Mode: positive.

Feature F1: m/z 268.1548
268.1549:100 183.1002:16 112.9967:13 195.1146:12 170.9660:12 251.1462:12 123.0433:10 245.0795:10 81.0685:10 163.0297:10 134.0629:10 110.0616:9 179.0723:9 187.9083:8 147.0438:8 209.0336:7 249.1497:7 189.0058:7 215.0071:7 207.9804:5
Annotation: No annotation. Retention 2.0 min.

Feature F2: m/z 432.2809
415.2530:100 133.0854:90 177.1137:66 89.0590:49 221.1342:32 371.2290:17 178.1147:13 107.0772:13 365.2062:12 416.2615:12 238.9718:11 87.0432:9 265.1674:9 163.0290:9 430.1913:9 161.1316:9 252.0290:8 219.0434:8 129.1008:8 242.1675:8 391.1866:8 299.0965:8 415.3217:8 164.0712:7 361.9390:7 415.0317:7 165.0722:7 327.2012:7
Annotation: Fragments: 415.2530 C18H39O10+, 133.0854 C6H13O3+, 89.0590 C4H9O2+. Composition C18H42NO10+; not identified further. Class: Organooxygen compounds. Retention 2.2 min.

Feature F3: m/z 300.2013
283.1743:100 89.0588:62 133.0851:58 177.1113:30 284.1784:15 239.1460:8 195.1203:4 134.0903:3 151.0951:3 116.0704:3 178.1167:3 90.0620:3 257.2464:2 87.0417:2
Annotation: Best structure, with high confidence: Hexaethylene glycol, OCCOCCOCCOCCOCCOCCO (C12H26O7, [M+NH4]+). Retention 2.3 min.
Possible structures for C12H26O7 [M+NH4]+ (probability): Hexaethylene glycol, OCCOCCOCCOCCOCCOCCO: 93%; not listed: 7%

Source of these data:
Sample origin: Homo sapiens
MS platform: maXis
Extract: 90% ethanol
Material: feces (swab extract)
Title: AMG 500 09202016
Accession: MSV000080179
